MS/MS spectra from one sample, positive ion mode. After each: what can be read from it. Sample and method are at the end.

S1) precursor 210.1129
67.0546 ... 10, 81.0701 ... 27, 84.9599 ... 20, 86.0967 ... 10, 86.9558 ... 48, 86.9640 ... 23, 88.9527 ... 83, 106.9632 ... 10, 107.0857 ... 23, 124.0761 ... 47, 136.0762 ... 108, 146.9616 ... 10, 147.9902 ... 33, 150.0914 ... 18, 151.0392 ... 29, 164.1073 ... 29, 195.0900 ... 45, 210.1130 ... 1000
Ion formula C11H16NO3+; adduct and structure open. Estimated probability 0.99. Eluted at 3.1 min.
Peak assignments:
m/z 67.0546 C5H7+
m/z 81.0701 C6H9+
m/z 86.0967 C5H12N+
m/z 107.0857 C8H11+
m/z 124.0761 C7H10NO+ (C4H6O2 lost)
m/z 136.0762 C8H10NO+ (C3H6O2 lost)
m/z 150.0914 C9H12NO+ (C2H4O2 lost)
m/z 151.0392 C8H7O3+ (C3H9N lost)
m/z 164.1073 C10H14NO+ (CH2O2 lost)
m/z 195.0900 C10H13NO3+•
m/z 210.1130 precursor

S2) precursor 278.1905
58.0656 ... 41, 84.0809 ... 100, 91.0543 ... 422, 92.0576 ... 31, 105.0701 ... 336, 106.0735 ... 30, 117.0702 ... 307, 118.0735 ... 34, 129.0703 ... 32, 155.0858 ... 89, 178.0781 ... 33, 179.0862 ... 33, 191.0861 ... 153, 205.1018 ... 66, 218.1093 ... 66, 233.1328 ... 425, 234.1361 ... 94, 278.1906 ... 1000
Neutral formula C20H23N ([M+H]+); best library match Amitriptyline, SMILES CN(C)CCC=C1c2ccccc2CCc2ccccc21. Compound class: Dibenzocycloheptenes. Eluted at 3.9 min.
Peak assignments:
m/z 58.0656 C3H8N+ dimethyliminium
m/z 84.0809 C5H10N+
m/z 91.0543 C7H7+ benzyl/tropylium
m/z 105.0701 C8H9+
m/z 117.0702 C9H9+
m/z 129.0703 C10H9+
m/z 155.0858 C12H11+
m/z 179.0862 C14H11+ (C6H13N lost)
m/z 191.0861 C15H11+ (C5H13N lost)
m/z 205.1018 C16H13+ (*C=C1c2ccccc2CCc2ccccc21)
m/z 218.1093 C17H14+•
m/z 233.1328 C18H17+ (C2H7N lost)
m/z 278.1906 precursor

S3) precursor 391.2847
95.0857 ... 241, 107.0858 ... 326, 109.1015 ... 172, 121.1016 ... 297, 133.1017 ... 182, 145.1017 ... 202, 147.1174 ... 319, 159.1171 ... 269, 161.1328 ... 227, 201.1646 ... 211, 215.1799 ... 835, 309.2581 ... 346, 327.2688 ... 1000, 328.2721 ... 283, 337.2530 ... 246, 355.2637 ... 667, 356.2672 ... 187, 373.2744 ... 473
Putatively 12-Ketolithocholic acid (C24H38O4, [M+H]+): CC(CCC(=O)O)C1CCC2C3CCC4CC(O)CCC4(C)C3CC(=O)C12C. Compound class: Lipids and lipid-like molecules / Steroids and steroid derivatives. Eluted at 4.4 min.
Peak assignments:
m/z 95.0857 C7H11+
m/z 107.0858 C8H11+
m/z 109.1015 C8H13+
m/z 121.1016 C9H13+
m/z 133.1017 C10H13+
m/z 145.1017 C11H13+
m/z 147.1174 C11H15+
m/z 159.1171 C12H15+
m/z 161.1328 C12H17+
m/z 201.1646 C15H21+
m/z 215.1799 C16H23+
m/z 309.2581 C23H33+ (CH6O4 lost)
m/z 327.2688 C23H35O+ (CH2O2 + H2O lost)
m/z 337.2530 C24H33O+ (3 H2O lost)
m/z 355.2637 C24H35O2+ (2 H2O lost)
m/z 373.2744 C24H37O3+ (H2O lost)

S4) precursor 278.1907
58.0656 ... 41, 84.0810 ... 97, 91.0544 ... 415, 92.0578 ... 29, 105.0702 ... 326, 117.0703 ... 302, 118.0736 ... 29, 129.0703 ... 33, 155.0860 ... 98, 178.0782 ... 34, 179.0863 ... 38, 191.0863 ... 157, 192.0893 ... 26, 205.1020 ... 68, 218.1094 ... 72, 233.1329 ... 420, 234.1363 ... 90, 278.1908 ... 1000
C20H23N, seen as [M+H]+. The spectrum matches Amitriptyline, c12ccccc1CCc1ccccc1C2=CCCN(C)C (MSI level 2). Class: Benzenoids > Dibenzocycloheptenes. Eluted at 4.3 min.
Peak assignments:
m/z 58.0656 C3H8N+ dimethyliminium
m/z 84.0810 C5H10N+
m/z 91.0544 C7H7+ benzyl/tropylium
m/z 105.0702 C8H9+
m/z 117.0703 C9H9+
m/z 129.0703 C10H9+
m/z 155.0860 C12H11+
m/z 179.0863 C14H11+ (C6H13N lost)
m/z 191.0863 C15H11+ (C5H13N lost)
m/z 205.1020 C16H13+ (*C=C1c2ccccc2CCc2ccccc21)
m/z 218.1094 C17H14+•
m/z 233.1329 C18H17+ (C2H7N lost)
m/z 278.1908 precursor

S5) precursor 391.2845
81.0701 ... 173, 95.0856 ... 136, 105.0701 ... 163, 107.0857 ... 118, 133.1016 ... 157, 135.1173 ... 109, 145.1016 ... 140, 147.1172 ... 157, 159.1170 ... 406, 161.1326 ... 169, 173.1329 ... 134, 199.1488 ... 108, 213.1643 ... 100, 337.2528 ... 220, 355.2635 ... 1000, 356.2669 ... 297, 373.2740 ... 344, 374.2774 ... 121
Ion formula C24H39O4+; adduct and structure open. Likely class: Steroids and steroid derivatives. Estimated probability 1.00. Eluted at 4.1 min.
Peak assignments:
m/z 81.0701 C6H9+
m/z 95.0856 C7H11+
m/z 105.0701 C8H9+
m/z 107.0857 C8H11+
m/z 133.1016 C10H13+
m/z 135.1173 C10H15+
m/z 145.1016 C11H13+
m/z 147.1172 C11H15+
m/z 159.1170 C12H15+
m/z 161.1326 C12H17+
m/z 173.1329 C13H17+
m/z 199.1488 C15H19+
m/z 213.1643 C16H21+
m/z 337.2528 C24H33O+ (3 H2O lost)
m/z 355.2635 C24H35O2+ (2 H2O lost)
m/z 373.2740 C24H37O3+ (H2O lost)

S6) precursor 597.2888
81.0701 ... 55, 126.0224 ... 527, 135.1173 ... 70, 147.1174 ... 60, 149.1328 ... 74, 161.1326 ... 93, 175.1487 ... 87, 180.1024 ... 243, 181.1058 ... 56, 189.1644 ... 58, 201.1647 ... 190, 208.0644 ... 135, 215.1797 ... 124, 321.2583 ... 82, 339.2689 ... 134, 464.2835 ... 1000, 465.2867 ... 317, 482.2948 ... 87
[M+NH4]+ of C26H45NO9S2: Taurochenodeoxycholic acid 3-sulfate, CC(CCC(=O)NCCS(=O)(=O)O)C1CCC2C3C(O)CC4CC(OS(=O)(=O)O)CCC4(C)C3CCC12C, or an isomer much like it. Likely class: Steroids and steroid derivatives. Estimated probability 0.91. Eluted at 4.5 min.
Chance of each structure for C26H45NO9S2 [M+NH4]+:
Taurochenodeoxycholic acid 3-sulfate, CC(CCC(=O)NCCS(=O)(=O)O)C1CCC2C3C(O)CC4CC(OS(=O)(=O)O)CCC4(C)C3CCC12C (38%)
Taurochenodeoxycholic acid 7-sulfate, CC(CCC(=O)NCCS(=O)(=O)O)C1CCC2C3C(OS(=O)(=O)O)CC4CC(O)CCC4(C)C3CCC12C (12%)
taurodeoxycholic acid 3-sulfate, CC(CCC(=O)NCCS(=O)(=O)O)C1CCC2C3CCC4CC(OS(=O)(=O)O)CCC4(C)C3CC(O)C12C (9%)
something else (41%)
Peak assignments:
m/z 81.0701 C6H9+
m/z 126.0224 C2H8NO3S+
m/z 135.1173 C10H15+
m/z 147.1174 C11H15+
m/z 149.1328 C11H17+
m/z 161.1326 C12H17+
m/z 175.1487 C13H19+
m/z 180.1024 C10H14NO2+
m/z 189.1644 C14H21+
m/z 201.1647 C15H21+
m/z 208.0644 C7H14NO4S+
m/z 215.1797 C16H23+
m/z 339.2689 C24H35O+

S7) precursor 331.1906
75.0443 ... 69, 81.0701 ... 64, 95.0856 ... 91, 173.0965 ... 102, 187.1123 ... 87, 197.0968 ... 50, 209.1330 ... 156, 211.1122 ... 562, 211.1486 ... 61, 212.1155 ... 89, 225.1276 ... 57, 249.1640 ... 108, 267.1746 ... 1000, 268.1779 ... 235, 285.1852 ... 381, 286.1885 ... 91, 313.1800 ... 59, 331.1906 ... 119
Ion formula C20H27O4+; adduct and structure open. Likely class: Prenol lipids. Estimated probability 1.00. Eluted at 3.2 min.
Peak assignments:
m/z 75.0443 C3H7O2+
m/z 81.0701 C6H9+
m/z 95.0856 C7H11+
m/z 173.0965 C12H13O+
m/z 187.1123 C13H15O+
m/z 197.0968 C14H13O+
m/z 209.1330 C16H17+
m/z 211.1122 C15H15O+
m/z 211.1486 C16H19+
m/z 225.1276 C16H17O+
m/z 249.1640 C19H21+ (CH6O4 lost)
m/z 267.1746 C19H23O+ (CH2O2 + H2O lost)
m/z 285.1852 C19H25O2+ (CH2O2 lost)
m/z 313.1800 C20H25O3+ (H2O lost)
m/z 331.1906 precursor

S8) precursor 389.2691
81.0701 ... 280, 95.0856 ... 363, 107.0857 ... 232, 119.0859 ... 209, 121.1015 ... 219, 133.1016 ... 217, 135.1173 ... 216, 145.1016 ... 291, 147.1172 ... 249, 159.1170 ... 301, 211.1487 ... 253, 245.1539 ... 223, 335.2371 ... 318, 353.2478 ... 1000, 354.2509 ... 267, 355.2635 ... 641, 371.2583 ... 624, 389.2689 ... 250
Ion formula C24H37O4+; adduct and structure open. Likely class: Steroids and steroid derivatives. Estimated probability 1.00. Eluted at 3.7 min.
Peak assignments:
m/z 81.0701 C6H9+
m/z 95.0856 C7H11+
m/z 107.0857 C8H11+
m/z 119.0859 C9H11+
m/z 121.1015 C9H13+
m/z 133.1016 C10H13+
m/z 135.1173 C10H15+
m/z 145.1016 C11H13+
m/z 147.1172 C11H15+
m/z 159.1170 C12H15+
m/z 211.1487 C16H19+
m/z 245.1539 C16H21O2+
m/z 335.2371 C24H31O+ (3 H2O lost)
m/z 353.2478 C24H33O2+ (2 H2O lost)
m/z 371.2583 C24H35O3+ (H2O lost)
m/z 389.2689 precursor

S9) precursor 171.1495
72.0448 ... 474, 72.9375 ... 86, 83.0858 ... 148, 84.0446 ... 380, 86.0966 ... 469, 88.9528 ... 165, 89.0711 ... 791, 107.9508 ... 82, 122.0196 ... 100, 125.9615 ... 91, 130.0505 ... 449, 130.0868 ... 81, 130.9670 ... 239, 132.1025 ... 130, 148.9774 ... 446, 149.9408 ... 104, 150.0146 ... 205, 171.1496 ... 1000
C9H19N2O+; most likely C9H18N2O as [M+H]+. No structure assigned. Estimated probability 0.93. Eluted at 4.5 min.
Peak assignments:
m/z 72.0448 C3H6NO+ (C6H13N lost)
m/z 83.0858 C6H11+ (C3H8N2O lost)
m/z 84.0446 C4H6NO+ (C5H13N lost)
m/z 86.0966 C5H12N+ (C4H7NO lost)
m/z 89.0711 C3H9N2O+ (C6H10 lost)
m/z 171.1496 precursor

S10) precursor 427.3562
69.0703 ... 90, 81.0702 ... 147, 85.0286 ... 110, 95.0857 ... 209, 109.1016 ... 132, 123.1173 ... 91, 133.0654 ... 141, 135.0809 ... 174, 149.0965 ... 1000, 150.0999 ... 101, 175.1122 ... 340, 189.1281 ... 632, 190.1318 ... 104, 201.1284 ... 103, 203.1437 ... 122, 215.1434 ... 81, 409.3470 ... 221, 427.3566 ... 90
Ion formula C29H47O2+; adduct and structure open. Likely class: Prenol lipids. Estimated probability 1.00. Eluted at 4.5 min.
Peak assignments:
m/z 69.0703 C5H9+
m/z 81.0702 C6H9+
m/z 85.0286 C4H5O2+
m/z 95.0857 C7H11+
m/z 109.1016 C8H13+
m/z 123.1173 C9H15+
m/z 133.0654 C9H9O+
m/z 135.0809 C9H11O+
m/z 149.0965 C10H13O+
m/z 175.1122 C12H15O+
m/z 189.1281 C13H17O+
m/z 201.1284 C14H17O+
m/z 203.1437 C14H19O+
m/z 215.1434 C15H19O+
m/z 409.3470 C29H45O+ (H2O lost)
m/z 427.3566 precursor

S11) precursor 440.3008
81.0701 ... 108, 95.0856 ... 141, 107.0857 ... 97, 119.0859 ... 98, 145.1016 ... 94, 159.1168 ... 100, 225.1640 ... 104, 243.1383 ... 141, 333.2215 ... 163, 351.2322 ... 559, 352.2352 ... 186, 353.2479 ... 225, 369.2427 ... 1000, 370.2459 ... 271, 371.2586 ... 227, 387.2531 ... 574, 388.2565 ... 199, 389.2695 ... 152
C24H42NO6+; most likely C24H38O6 as [M+NH4]+. No structure assigned. Likely class: Steroids and steroid derivatives. Estimated probability 0.99. Eluted at 3.7 min.
Chance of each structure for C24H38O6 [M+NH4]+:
CC(CCC(=O)O)C1CCC2C3C(=O)C(O)C4CC(O)CCC4(C)C3CC(O)C12C (8%)
CC(CCC(=O)O)C1CCC2C3C(O)CC4CC(O)CCC4(C)C3C(O)C(=O)C12C (5%)
something else (87%)
Peak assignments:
m/z 81.0701 C6H9+
m/z 95.0856 C7H11+
m/z 107.0857 C8H11+
m/z 119.0859 C9H11+
m/z 145.1016 C11H13+
m/z 159.1168 C12H15+
m/z 225.1640 C17H21+
m/z 351.2322 C24H31O2+ (H11NO4 lost)
m/z 369.2427 C24H33O3+ (H9NO3 lost)
m/z 387.2531 C24H35O4+ (2 H2O + NH3 lost)

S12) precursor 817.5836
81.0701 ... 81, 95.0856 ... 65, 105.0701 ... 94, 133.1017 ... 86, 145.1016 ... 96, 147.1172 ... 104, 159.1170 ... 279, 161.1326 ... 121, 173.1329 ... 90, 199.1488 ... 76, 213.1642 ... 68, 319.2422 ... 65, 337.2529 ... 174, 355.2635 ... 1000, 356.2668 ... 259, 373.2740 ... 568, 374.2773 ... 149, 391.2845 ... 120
Ion formula C48H81O10+; adduct and structure open. Likely class: Steroids and steroid derivatives. Estimated probability 1.00. Eluted at 4.0 min.
Chance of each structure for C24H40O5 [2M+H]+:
Muricholic acid, CC(CCC(=O)O)C1CCC2C3C(O)C(O)C4CC(O)CCC4(C)C3CCC12C (30%)
something else (70%)
Peak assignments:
m/z 81.0701 C6H9+
m/z 95.0856 C7H11+
m/z 105.0701 C8H9+
m/z 133.1017 C10H13+
m/z 145.1016 C11H13+
m/z 147.1172 C11H15+
m/z 159.1170 C12H15+
m/z 161.1326 C12H17+
m/z 173.1329 C13H17+
m/z 199.1488 C15H19+
m/z 213.1642 C16H21+
m/z 319.2422 C24H31+
m/z 337.2529 C24H33O+
m/z 355.2635 C24H35O2+
m/z 373.2740 C24H37O3+
m/z 391.2845 C24H39O4+

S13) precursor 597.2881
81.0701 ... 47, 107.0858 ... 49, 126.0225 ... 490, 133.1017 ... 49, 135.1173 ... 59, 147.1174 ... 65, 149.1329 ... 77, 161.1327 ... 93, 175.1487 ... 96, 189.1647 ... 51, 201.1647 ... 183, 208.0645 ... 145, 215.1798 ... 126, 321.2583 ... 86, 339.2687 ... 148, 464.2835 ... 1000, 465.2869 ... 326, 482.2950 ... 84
[M+NH4]+ of C26H45NO9S2: Taurochenodeoxycholic acid 3-sulfate, CC(CCC(=O)NCCS(=O)(=O)O)C1CCC2C3C(O)CC4CC(OS(=O)(=O)O)CCC4(C)C3CCC12C, or an isomer much like it. Likely class: Steroids and steroid derivatives. Estimated probability 0.91. Eluted at 4.3 min.
Chance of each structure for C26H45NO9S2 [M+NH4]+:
Taurochenodeoxycholic acid 3-sulfate, CC(CCC(=O)NCCS(=O)(=O)O)C1CCC2C3C(O)CC4CC(OS(=O)(=O)O)CCC4(C)C3CCC12C (38%)
Taurochenodeoxycholic acid 7-sulfate, CC(CCC(=O)NCCS(=O)(=O)O)C1CCC2C3C(OS(=O)(=O)O)CC4CC(O)CCC4(C)C3CCC12C (12%)
taurodeoxycholic acid 3-sulfate, CC(CCC(=O)NCCS(=O)(=O)O)C1CCC2C3CCC4CC(OS(=O)(=O)O)CCC4(C)C3CC(O)C12C (9%)
something else (41%)
Peak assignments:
m/z 81.0701 C6H9+
m/z 107.0858 C8H11+
m/z 126.0225 C2H8NO3S+
m/z 133.1017 C10H13+
m/z 135.1173 C10H15+
m/z 147.1174 C11H15+
m/z 149.1329 C11H17+
m/z 161.1327 C12H17+
m/z 175.1487 C13H19+
m/z 189.1647 C14H21+
m/z 201.1647 C15H21+
m/z 208.0645 C7H14NO4S+
m/z 215.1798 C16H23+
m/z 339.2687 C24H35O+

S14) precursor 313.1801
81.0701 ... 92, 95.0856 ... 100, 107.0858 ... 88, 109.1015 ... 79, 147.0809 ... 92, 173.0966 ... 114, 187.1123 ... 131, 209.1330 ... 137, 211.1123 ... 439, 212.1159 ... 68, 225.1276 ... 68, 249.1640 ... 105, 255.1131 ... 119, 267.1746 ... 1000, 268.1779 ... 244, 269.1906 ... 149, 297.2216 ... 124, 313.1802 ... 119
Ion formula C20H25O3+; adduct and structure open. Estimated probability 1.00. Eluted at 3.4 min.
Peak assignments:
m/z 81.0701 C6H9+
m/z 95.0856 C7H11+
m/z 107.0858 C8H11+
m/z 109.1015 C8H13+
m/z 147.0809 C10H11O+
m/z 173.0966 C12H13O+
m/z 187.1123 C13H15O+
m/z 209.1330 C16H17+
m/z 211.1123 C15H15O+
m/z 225.1276 C16H17O+ (C4H8O2 lost)
m/z 249.1640 C19H21+ (CH2O2 + H2O lost)
m/z 267.1746 C19H23O+ (CH2O2 lost)
m/z 269.1906 C19H25O+ (CO2 lost)
m/z 313.1802 precursor

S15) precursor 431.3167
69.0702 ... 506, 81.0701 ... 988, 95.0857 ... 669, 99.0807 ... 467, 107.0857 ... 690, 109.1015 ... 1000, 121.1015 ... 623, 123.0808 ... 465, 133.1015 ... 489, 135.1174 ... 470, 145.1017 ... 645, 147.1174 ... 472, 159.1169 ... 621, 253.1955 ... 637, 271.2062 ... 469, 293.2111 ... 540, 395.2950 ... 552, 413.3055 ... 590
Ion formula C27H43O4+; adduct and structure open. Estimated probability 0.99. Eluted at 3.5 min.
Peak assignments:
m/z 69.0702 C5H9+
m/z 81.0701 C6H9+
m/z 95.0857 C7H11+
m/z 99.0807 C6H11O+
m/z 107.0857 C8H11+
m/z 109.1015 C8H13+
m/z 121.1015 C9H13+
m/z 123.0808 C8H11O+
m/z 133.1015 C10H13+
m/z 135.1174 C10H15+
m/z 145.1017 C11H13+
m/z 147.1174 C11H15+
m/z 159.1169 C12H15+
m/z 253.1955 C19H25+
m/z 271.2062 C19H27O+
m/z 293.2111 C18H29O3+
m/z 395.2950 C27H39O2+ (2 H2O lost)
m/z 413.3055 C27H41O3+ (H2O lost)

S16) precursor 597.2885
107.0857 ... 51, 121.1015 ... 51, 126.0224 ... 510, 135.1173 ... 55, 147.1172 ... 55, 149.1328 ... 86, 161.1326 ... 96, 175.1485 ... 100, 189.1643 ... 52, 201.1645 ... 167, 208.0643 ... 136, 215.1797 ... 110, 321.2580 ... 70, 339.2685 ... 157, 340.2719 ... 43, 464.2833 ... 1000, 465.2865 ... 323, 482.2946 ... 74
[M+NH4]+ of C26H45NO9S2: Taurochenodeoxycholic acid 3-sulfate, CC(CCC(=O)NCCS(=O)(=O)O)C1CCC2C3C(O)CC4CC(OS(=O)(=O)O)CCC4(C)C3CCC12C, or an isomer much like it. Likely class: Steroids and steroid derivatives. Estimated probability 0.91. Eluted at 3.6 min.
Chance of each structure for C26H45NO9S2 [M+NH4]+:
Taurochenodeoxycholic acid 3-sulfate, CC(CCC(=O)NCCS(=O)(=O)O)C1CCC2C3C(O)CC4CC(OS(=O)(=O)O)CCC4(C)C3CCC12C (38%)
Taurochenodeoxycholic acid 7-sulfate, CC(CCC(=O)NCCS(=O)(=O)O)C1CCC2C3C(OS(=O)(=O)O)CC4CC(O)CCC4(C)C3CCC12C (12%)
taurodeoxycholic acid 3-sulfate, CC(CCC(=O)NCCS(=O)(=O)O)C1CCC2C3CCC4CC(OS(=O)(=O)O)CCC4(C)C3CC(O)C12C (9%)
something else (41%)
Peak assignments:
m/z 107.0857 C8H11+
m/z 121.1015 C9H13+
m/z 126.0224 C2H8NO3S+
m/z 135.1173 C10H15+
m/z 147.1172 C11H15+
m/z 149.1328 C11H17+
m/z 161.1326 C12H17+
m/z 175.1485 C13H19+
m/z 189.1643 C14H21+
m/z 201.1645 C15H21+
m/z 208.0643 C7H14NO4S+
m/z 215.1797 C16H23+
m/z 339.2685 C24H35O+

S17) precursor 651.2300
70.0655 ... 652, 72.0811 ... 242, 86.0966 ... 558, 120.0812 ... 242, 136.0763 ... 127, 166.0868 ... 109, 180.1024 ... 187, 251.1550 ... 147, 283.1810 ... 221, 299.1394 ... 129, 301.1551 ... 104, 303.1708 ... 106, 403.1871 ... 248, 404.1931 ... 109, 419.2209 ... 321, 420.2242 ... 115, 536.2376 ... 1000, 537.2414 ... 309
Formula C25H39N4O14P ([M+H]+), rings plus double bonds: 9. No structure assigned. Eluted at 3.2 min.
Peak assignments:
m/z 70.0655 C4H8N+
m/z 72.0811 C4H10N+
m/z 86.0966 C5H12N+
m/z 120.0812 C8H10N+
m/z 136.0763 C8H10NO+
m/z 166.0868 C9H12NO2+
m/z 180.1024 C10H14NO2+
m/z 251.1550 C17H19N2+
m/z 283.1810 C18H23N2O+
m/z 299.1394 C17H19N2O3+
m/z 301.1551 C17H21N2O3+
m/z 303.1708 C17H23N2O3+

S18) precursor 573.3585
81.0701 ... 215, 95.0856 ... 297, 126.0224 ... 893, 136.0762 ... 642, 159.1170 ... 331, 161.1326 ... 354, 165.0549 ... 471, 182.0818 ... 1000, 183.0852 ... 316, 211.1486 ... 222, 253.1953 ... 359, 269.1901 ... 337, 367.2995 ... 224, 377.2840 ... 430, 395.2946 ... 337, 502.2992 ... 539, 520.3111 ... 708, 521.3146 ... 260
C29H53N2O7S+; most likely C29H49NO7S as [M+NH4]+. No structure assigned. Likely class: Steroids and steroid derivatives. Estimated probability 0.97. Eluted at 3.7 min.
Peak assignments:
m/z 81.0701 C6H9+
m/z 95.0856 C7H11+
m/z 126.0224 C2H8NO3S+
m/z 136.0762 C8H10NO+
m/z 159.1170 C12H15+
m/z 161.1326 C12H17+
m/z 165.0549 C9H9O3+
m/z 182.0818 C9H12NO3+
m/z 211.1486 C16H19+
m/z 253.1953 C19H25+
m/z 269.1901 C19H25O+
m/z 367.2995 C26H39O+
m/z 502.2992 C29H44NO4S+ (H9NO3 lost)
m/z 520.3111 C29H46NO5S+ (2 H2O + NH3 lost)

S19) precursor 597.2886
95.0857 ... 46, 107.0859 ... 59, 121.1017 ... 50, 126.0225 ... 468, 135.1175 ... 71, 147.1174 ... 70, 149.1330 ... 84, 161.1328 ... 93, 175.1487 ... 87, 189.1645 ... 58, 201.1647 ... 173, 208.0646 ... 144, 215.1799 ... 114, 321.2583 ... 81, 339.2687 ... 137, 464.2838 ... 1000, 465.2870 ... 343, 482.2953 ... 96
[M+NH4]+ of C26H45NO9S2: Taurochenodeoxycholic acid 3-sulfate, CC(CCC(=O)NCCS(=O)(=O)O)C1CCC2C3C(O)CC4CC(OS(=O)(=O)O)CCC4(C)C3CCC12C, or an isomer much like it. Likely class: Steroids and steroid derivatives. Estimated probability 0.91. Eluted at 4.1 min.
Chance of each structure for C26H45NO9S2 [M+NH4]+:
Taurochenodeoxycholic acid 3-sulfate, CC(CCC(=O)NCCS(=O)(=O)O)C1CCC2C3C(O)CC4CC(OS(=O)(=O)O)CCC4(C)C3CCC12C (38%)
Taurochenodeoxycholic acid 7-sulfate, CC(CCC(=O)NCCS(=O)(=O)O)C1CCC2C3C(OS(=O)(=O)O)CC4CC(O)CCC4(C)C3CCC12C (12%)
taurodeoxycholic acid 3-sulfate, CC(CCC(=O)NCCS(=O)(=O)O)C1CCC2C3CCC4CC(OS(=O)(=O)O)CCC4(C)C3CC(O)C12C (9%)
something else (41%)
Peak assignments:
m/z 95.0857 C7H11+
m/z 107.0859 C8H11+
m/z 121.1017 C9H13+
m/z 126.0225 C2H8NO3S+
m/z 135.1175 C10H15+
m/z 147.1174 C11H15+
m/z 149.1330 C11H17+
m/z 161.1328 C12H17+
m/z 175.1487 C13H19+
m/z 189.1645 C14H21+
m/z 201.1647 C15H21+
m/z 208.0646 C7H14NO4S+
m/z 215.1799 C16H23+
m/z 339.2687 C24H35O+

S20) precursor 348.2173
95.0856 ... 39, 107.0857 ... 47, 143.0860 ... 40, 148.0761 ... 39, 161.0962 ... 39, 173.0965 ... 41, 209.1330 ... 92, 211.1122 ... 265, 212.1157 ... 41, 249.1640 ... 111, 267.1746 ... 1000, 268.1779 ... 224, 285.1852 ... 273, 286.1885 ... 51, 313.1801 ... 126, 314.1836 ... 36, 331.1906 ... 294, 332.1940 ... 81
C20H30NO4+; most likely C20H26O4 as [M+NH4]+. No structure assigned. Estimated probability 0.97. Eluted at 3.4 min.
Chance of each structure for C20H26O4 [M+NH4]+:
C=C(CO)c1ccc2c(c1)C(O)CC1C(C)(C(=O)O)CCCC21C (7%)
15-Hydroxy-7-oxodehydroabietic acid, CC(C)(O)c1ccc2c(c1)C(=O)CC1C(C)(C(=O)O)CCCC21C (3%)
something else (90%)
Peak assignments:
m/z 107.0857 C8H11+
m/z 173.0965 C12H13O+
m/z 249.1640 C19H21+ (CH9NO4 lost)
m/z 267.1746 C19H23O+ (CH7NO3 lost)
m/z 285.1852 C19H25O2+ (CH5NO2 lost)
m/z 313.1801 C20H25O3+ (H2O + NH3 lost)
m/z 331.1906 C20H27O4+ (NH3 lost)

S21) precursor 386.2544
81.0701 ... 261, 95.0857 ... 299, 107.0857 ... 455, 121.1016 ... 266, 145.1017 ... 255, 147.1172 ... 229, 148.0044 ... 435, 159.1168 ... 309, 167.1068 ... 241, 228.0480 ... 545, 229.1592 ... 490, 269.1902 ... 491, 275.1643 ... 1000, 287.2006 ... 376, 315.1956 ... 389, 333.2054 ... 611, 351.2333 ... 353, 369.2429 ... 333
C20H36NO6+; most likely C20H32O6 as [M+NH4]+. No structure assigned. Estimated probability 0.91. Eluted at 3.3 min.
Chance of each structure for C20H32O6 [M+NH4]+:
CC1(C(=O)O)CCCC2(C)C1CCC1(O)C2CC2OC2(C(C)(C)O)C1O (11%)
something else (89%)
Peak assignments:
m/z 81.0701 C6H9+
m/z 95.0857 C7H11+
m/z 107.0857 C8H11+
m/z 121.1016 C9H13+
m/z 145.1017 C11H13+
m/z 147.1172 C11H15+
m/z 159.1168 C12H15+
m/z 167.1068 C10H15O2+
m/z 269.1902 C19H25O+
m/z 275.1643 C17H23O3+
m/z 287.2006 C19H27O2+ (CH9NO4 lost)
m/z 315.1956 C20H27O3+ (H9NO3 lost)
m/z 333.2054 C20H29O4+ (2 H2O + NH3 lost)

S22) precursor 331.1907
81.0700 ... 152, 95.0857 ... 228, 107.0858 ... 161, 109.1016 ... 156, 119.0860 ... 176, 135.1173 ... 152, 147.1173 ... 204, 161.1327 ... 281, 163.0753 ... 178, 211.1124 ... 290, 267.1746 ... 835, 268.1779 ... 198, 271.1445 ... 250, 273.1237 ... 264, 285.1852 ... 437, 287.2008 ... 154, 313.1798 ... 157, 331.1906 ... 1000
Ion formula C20H27O4+; adduct and structure open. Estimated probability 1.00. Eluted at 3.6 min.
Peak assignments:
m/z 81.0700 C6H9+
m/z 95.0857 C7H11+
m/z 107.0858 C8H11+
m/z 109.1016 C8H13+
m/z 119.0860 C9H11+
m/z 135.1173 C10H15+
m/z 147.1173 C11H15+
m/z 161.1327 C12H17+
m/z 163.0753 C10H11O2+
m/z 211.1124 C15H15O+
m/z 267.1746 C19H23O+ (CH2O2 + H2O lost)
m/z 285.1852 C19H25O2+ (CH2O2 lost)
m/z 287.2008 C19H27O2+ (CO2 lost)
m/z 313.1798 C20H25O3+ (H2O lost)
m/z 331.1906 precursor

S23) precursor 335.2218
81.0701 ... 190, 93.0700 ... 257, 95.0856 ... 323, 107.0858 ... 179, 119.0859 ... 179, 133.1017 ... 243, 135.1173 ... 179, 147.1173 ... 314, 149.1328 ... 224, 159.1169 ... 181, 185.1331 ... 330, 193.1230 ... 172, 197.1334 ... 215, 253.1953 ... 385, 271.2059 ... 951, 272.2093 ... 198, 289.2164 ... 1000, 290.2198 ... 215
C20H31O4+; most likely C20H30O4 as [M+H]+. No structure assigned. Estimated probability 0.95. Eluted at 3.7 min.
Chance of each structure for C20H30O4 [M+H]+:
Agathic acid, C=C1CCC2C(C)(C(=O)O)CCCC2(C)C1CCC(C)=CC(=O)O (15%)
C=CC1(C)CC(O)C2(CCC3C(C)(C(=O)O)CCCC3(C)C2=O)C1 (11%)
CC1(C(=O)O)CCCC2(C)C3CCC4CC3(CCC12)CC4C(=O)O (7%)
something else (67%)
Peak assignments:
m/z 81.0701 C6H9+
m/z 93.0700 C7H9+
m/z 95.0856 C7H11+
m/z 107.0858 C8H11+
m/z 119.0859 C9H11+
m/z 133.1017 C10H13+
m/z 135.1173 C10H15+
m/z 147.1173 C11H15+
m/z 149.1328 C11H17+
m/z 159.1169 C12H15+
m/z 185.1331 C14H17+
m/z 193.1230 C12H17O2+
m/z 253.1953 C19H25+ (CH6O4 lost)
m/z 271.2059 C19H27O+ (CH2O2 + H2O lost)
m/z 289.2164 C19H29O2+ (CH2O2 lost)

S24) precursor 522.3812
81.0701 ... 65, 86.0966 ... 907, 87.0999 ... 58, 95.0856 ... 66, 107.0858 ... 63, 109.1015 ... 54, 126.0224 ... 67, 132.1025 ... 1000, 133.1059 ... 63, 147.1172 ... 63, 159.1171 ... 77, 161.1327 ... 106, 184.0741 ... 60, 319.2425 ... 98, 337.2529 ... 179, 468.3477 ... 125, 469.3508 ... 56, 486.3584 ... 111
C30H52NO6+; most likely C30H51NO6 as [M+H]+. No structure assigned. Likely class: Steroids and steroid derivatives. Estimated probability 0.96. Eluted at 4.1 min.
Chance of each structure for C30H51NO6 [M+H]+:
CC(C)CC(NC(=O)CCC(C)C1CCC2C3C(O)C(O)C4CC(O)CCC4(C)C3CCC12C)C(=O)O (in silico) (20%)
Ile/Leu-gMCA, CCC(C)C(NC(=O)CCC(C)C1CCC2C3C(O)C(O)C4CC(O)CCC4(C)C3CCC12C)C(=O)O (in silico) (3%)
something else (77%)
Peak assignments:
m/z 81.0701 C6H9+
m/z 86.0966 C5H12N+
m/z 95.0856 C7H11+
m/z 107.0858 C8H11+
m/z 109.1015 C8H13+
m/z 132.1025 C6H14NO2+
m/z 147.1172 C11H15+
m/z 159.1171 C12H15+
m/z 161.1327 C12H17+
m/z 468.3477 C30H46NO3+ (3 H2O lost)
m/z 486.3584 C30H48NO4+ (2 H2O lost)

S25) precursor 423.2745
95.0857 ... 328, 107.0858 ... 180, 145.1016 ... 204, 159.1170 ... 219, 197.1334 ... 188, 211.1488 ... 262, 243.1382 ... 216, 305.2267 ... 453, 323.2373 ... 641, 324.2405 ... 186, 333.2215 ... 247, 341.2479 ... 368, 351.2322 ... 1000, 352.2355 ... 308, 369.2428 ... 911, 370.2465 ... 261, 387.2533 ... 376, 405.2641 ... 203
Ion formula C24H39O6+; adduct and structure open. Likely class: Steroids and steroid derivatives. Estimated probability 1.00. Eluted at 3.2 min.
Peak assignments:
m/z 95.0857 C7H11+
m/z 107.0858 C8H11+
m/z 145.1016 C11H13+
m/z 159.1170 C12H15+
m/z 197.1334 C15H17+
m/z 211.1488 C16H19+
m/z 305.2267 C23H29+
m/z 323.2373 C23H31O+
m/z 333.2215 C24H29O+ (H10O5 lost)
m/z 341.2479 C23H33O2+ (CH6O4 lost)
m/z 351.2322 C24H31O2+ (H8O4 lost)
m/z 369.2428 C24H33O3+ (3 H2O lost)
m/z 387.2533 C24H35O4+ (2 H2O lost)
m/z 405.2641 C24H37O5+ (H2O lost)

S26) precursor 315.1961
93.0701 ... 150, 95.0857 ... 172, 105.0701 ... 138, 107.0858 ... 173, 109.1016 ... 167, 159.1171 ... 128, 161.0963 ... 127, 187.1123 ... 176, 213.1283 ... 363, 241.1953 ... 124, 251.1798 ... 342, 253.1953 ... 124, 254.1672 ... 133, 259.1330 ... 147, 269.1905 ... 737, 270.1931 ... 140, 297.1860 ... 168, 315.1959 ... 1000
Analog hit: 7-hydroxy-1,4a-dimethyl-9-oxo-7-propan-2-yl-2,3,4,4b,5,6,10,10a-octahydrophenanthrene-1-carboxylic acid | CC(C)C1(O)C=C2C(=O)CC3C(C)(C(=O)O)CCCC3(C)C2CC1 | [M+H-H2O]+ | delta -2.0157 | -H2. Ion formula C20H27O3+. The scaffold is a hypothesis. Eluted at 4.4 min.
Peak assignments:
m/z 93.0701 C7H9+
m/z 95.0857 C7H11+
m/z 105.0701 C8H9+
m/z 107.0858 C8H11+
m/z 109.1016 C8H13+
m/z 159.1171 C12H15+
m/z 161.0963 C11H13O+
m/z 187.1123 C13H15O+
m/z 213.1283 C15H17O+
m/z 241.1953 C18H25+ (C2H2O3 lost)
m/z 251.1798 C19H23+ (CH2O2 + H2O lost)
m/z 253.1953 C19H25+ (CH2O3 lost)
m/z 259.1330 C16H19O3+ (C4H8 lost)
m/z 269.1905 C19H25O+ (CH2O2 lost)
m/z 297.1860 C20H25O2+ (H2O lost)
m/z 315.1959 precursor

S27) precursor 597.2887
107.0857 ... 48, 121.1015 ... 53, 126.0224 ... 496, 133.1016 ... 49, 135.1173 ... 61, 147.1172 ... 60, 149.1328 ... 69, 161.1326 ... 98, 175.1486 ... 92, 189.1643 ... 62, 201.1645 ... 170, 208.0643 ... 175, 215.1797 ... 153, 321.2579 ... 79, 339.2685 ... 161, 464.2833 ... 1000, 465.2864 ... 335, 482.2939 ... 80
[M+NH4]+ of C26H45NO9S2: Taurochenodeoxycholic acid 3-sulfate, CC(CCC(=O)NCCS(=O)(=O)O)C1CCC2C3C(O)CC4CC(OS(=O)(=O)O)CCC4(C)C3CCC12C, or an isomer much like it. Likely class: Steroids and steroid derivatives. Estimated probability 0.91. Eluted at 3.8 min.
Chance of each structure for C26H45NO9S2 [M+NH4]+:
Taurochenodeoxycholic acid 3-sulfate, CC(CCC(=O)NCCS(=O)(=O)O)C1CCC2C3C(O)CC4CC(OS(=O)(=O)O)CCC4(C)C3CCC12C (38%)
Taurochenodeoxycholic acid 7-sulfate, CC(CCC(=O)NCCS(=O)(=O)O)C1CCC2C3C(OS(=O)(=O)O)CC4CC(O)CCC4(C)C3CCC12C (12%)
taurodeoxycholic acid 3-sulfate, CC(CCC(=O)NCCS(=O)(=O)O)C1CCC2C3CCC4CC(OS(=O)(=O)O)CCC4(C)C3CC(O)C12C (9%)
something else (41%)
Peak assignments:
m/z 107.0857 C8H11+
m/z 121.1015 C9H13+
m/z 126.0224 C2H8NO3S+
m/z 133.1016 C10H13+
m/z 135.1173 C10H15+
m/z 147.1172 C11H15+
m/z 149.1328 C11H17+
m/z 161.1326 C12H17+
m/z 175.1486 C13H19+
m/z 189.1643 C14H21+
m/z 201.1645 C15H21+
m/z 208.0643 C7H14NO4S+
m/z 215.1797 C16H23+
m/z 339.2685 C24H35O+

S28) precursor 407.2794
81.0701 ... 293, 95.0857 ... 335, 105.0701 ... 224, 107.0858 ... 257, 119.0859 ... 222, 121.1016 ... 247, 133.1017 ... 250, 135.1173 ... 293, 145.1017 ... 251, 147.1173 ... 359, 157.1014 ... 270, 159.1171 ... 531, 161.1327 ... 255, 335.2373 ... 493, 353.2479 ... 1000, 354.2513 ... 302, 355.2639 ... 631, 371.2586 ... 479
[M+H]+ of C24H38O5; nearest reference CC(CCC(=O)O)C1CCC2C3C(=O)C(O)C4CC(O)CCC4(C)C3CCC12C, or a close isomer. Eluted at 4.1 min.
Peak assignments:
m/z 81.0701 C6H9+
m/z 95.0857 C7H11+
m/z 105.0701 C8H9+
m/z 107.0858 C8H11+
m/z 119.0859 C9H11+
m/z 121.1016 C9H13+
m/z 133.1017 C10H13+
m/z 135.1173 C10H15+
m/z 145.1017 C11H13+
m/z 147.1173 C11H15+
m/z 157.1014 C12H13+
m/z 159.1171 C12H15+
m/z 161.1327 C12H17+
m/z 335.2373 C24H31O+ (H8O4 lost)
m/z 353.2479 C24H33O2+ (3 H2O lost)
m/z 371.2586 C24H35O3+ (2 H2O lost)

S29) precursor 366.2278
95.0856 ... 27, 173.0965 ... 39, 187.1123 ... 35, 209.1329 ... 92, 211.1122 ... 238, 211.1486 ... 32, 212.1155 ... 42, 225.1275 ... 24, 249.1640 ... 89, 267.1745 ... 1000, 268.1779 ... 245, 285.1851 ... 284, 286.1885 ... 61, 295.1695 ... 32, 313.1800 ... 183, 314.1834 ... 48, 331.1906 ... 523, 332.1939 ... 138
C20H32NO5+; most likely C20H28O5 as [M+NH4]+. No structure assigned. Likely class: Prenol lipids. Estimated probability 0.95. Eluted at 3.4 min.
Peak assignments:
m/z 249.1640 C19H21+
m/z 267.1745 C19H23O+ (CH9NO4 lost)
m/z 285.1851 C19H25O2+ (CH7NO3 lost)
m/z 313.1800 C20H25O3+ (2 H2O + NH3 lost)
m/z 331.1906 C20H27O4+ (H2O + NH3 lost)

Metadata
Species: Mus musculus
MS platform: Q Exactive
Material: feces
Data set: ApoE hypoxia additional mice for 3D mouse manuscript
Keywords: bile acids, murine
